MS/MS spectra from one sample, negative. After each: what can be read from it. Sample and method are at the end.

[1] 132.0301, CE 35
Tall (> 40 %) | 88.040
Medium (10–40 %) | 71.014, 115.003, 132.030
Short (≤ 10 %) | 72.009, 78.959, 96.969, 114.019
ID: [M-H]- of C4H7NO4: Aspartic acid, NC(CC(=O)O)C(=O)O. Likely class: Carboxylic acids and derivatives. Estimated probability 0.96. tR 0.8 min.
Ranked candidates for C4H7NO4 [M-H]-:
  Aspartic acid, NC(CC(=O)O)C(=O)O 0.96
  none of these 0.04
Assigned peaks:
  71.014 C3H3O2- (CH3NO2 lost)
  88.040 C3H6NO2- (CO2 lost)
  115.003 C4H3O4- (NH3 lost)
  132.030 C4H6NO4- precursor

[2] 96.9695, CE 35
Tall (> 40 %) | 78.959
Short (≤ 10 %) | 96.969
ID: Composition H2O4P-; not identified further. Possibly formed in the source. Estimated probability 0.96. tR 0.8 min.
Assigned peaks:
  78.959 O3P- (H2O lost)
  96.969 H2O4P- precursor

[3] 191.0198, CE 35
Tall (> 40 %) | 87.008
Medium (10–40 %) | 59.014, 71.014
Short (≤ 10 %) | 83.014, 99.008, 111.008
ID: Composition C6H7O7-; not identified further. Estimated probability 1.00. tR 0.8 min.
Assigned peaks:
  59.014 C2H3O2-
  71.014 C3H3O2-
  87.008 C3H3O3-
  99.008 C4H3O3- (C2H4O4 lost)

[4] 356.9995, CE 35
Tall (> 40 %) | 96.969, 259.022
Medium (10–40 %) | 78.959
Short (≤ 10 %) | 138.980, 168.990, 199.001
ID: Composition C6H15O13P2-; not identified further. Estimated probability 0.99. tR 0.8 min.
Assigned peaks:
  78.959 O3P-
  96.969 H2O4P-
  138.980 C2H4O5P-
  259.022 C6H12O9P- (H3PO4 lost)

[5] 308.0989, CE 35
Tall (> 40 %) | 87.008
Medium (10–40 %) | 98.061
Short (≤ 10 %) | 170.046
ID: N-acetylneuraminate, C11H19NO9, [M-H]-, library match (level 2). SMILES CC(=O)NC1C(O)CC(O)(C(=O)O)OC1C(O)C(O)CO Could also be Aceneuramic acid (CC(=O)NC(C(O)CC(=O)C(=O)O)C(O)C(O)C(O)CO). tR 0.8 min.
Assigned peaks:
  87.008 C3H3O3-
  98.061 C5H8NO-
  170.046 C7H8NO4-

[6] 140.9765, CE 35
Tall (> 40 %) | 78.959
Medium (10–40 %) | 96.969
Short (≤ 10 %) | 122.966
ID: Unassigned. tR 0.8 min.

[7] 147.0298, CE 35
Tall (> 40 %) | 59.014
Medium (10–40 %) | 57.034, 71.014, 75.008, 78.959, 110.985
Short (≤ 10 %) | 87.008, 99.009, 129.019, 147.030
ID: Composition C5H7O5-; not identified further. Estimated probability 1.00. tR 0.9 min.
Assigned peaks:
  57.034 C3H5O- (C2H2O4 lost)
  59.014 C2H3O2- (C3H4O3 lost)
  71.014 C3H3O2- (C2H4O3 lost)
  75.008 C2H3O3- (C3H4O2 lost)
  87.008 C3H3O3- (C2H4O2 lost)
  99.009 C4H3O3- (CH4O2 lost)
  129.019 C5H5O4- (H2O lost)
  147.030 C5H7O5- precursor

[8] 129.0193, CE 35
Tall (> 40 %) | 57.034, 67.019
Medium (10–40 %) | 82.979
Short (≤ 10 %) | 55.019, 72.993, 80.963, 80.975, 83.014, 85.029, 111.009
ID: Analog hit: Citric acid | O=C(O)CC(O)(CC(=O)O)C(=O)O | [M-H-H2O]- | delta -43.9898 | -CO2. That gives C5H5O4-. The scaffold is a hypothesis. tR 0.9 min.
Assigned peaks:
  55.019 C3H3O- (C2H2O3 lost)
  57.034 C3H5O- (C2O3 lost)
  67.019 C4H3O- (CH2O3 lost)
  72.993 C2HO3- (C3H4O lost)
  83.014 C4H3O2- (CH2O2 lost)
  85.029 C4H5O2- (CO2 lost)
  111.009 C5H3O3- (H2O lost)

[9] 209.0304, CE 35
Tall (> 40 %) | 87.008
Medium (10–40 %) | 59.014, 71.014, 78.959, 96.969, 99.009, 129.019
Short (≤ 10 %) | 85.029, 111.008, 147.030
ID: Composition C6H9O8-; not identified further. Estimated probability 1.00. tR 0.9 min.
Assigned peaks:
  59.014 C2H3O2-
  71.014 C3H3O2-
  85.029 C4H5O2-
  87.008 C3H3O3-
  99.009 C4H3O3-
  111.008 C5H3O3- (CH6O5 lost)
  129.019 C5H5O4- (CH4O4 lost)
  147.030 C5H7O5- (CH2O3 lost)

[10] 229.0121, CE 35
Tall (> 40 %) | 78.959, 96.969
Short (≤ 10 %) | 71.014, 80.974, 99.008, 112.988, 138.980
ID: Composition C5H10O8P-; not identified further. Estimated probability 1.00. tR 0.9 min.
Assigned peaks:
  71.014 C3H3O2-
  78.959 O3P-
  96.969 H2O4P-
  99.008 C4H3O3-
  112.988 C4HO4-
  138.980 C2H4O5P- (C3H6O3 lost)

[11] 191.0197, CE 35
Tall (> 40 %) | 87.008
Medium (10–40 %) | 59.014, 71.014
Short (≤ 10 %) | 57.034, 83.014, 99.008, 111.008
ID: Composition C6H7O7-; not identified further. Estimated probability 1.00. tR 0.9 min.
Assigned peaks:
  59.014 C2H3O2-
  71.014 C3H3O2-
  87.008 C3H3O3-
  99.008 C4H3O3- (C2H4O4 lost)

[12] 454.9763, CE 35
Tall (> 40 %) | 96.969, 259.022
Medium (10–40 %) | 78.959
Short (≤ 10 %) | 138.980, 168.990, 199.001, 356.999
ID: No annotation. tR 0.9 min.

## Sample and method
Organism: Homo sapiens
Acquired on: Thermo Fusion Tribrid Orbitrap
Study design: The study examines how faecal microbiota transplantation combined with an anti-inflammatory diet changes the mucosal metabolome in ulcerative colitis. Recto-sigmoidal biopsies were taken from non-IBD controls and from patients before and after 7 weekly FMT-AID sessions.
Run details: material: colon biopsy; treatment: before FMT-AID; clinical group: ulcerative colitis; chromatography: Reversed phase; ACQUITY UPLC CSH C18 (100 x 1 mm, 1.7 um); factor: Pre-FMT
Study: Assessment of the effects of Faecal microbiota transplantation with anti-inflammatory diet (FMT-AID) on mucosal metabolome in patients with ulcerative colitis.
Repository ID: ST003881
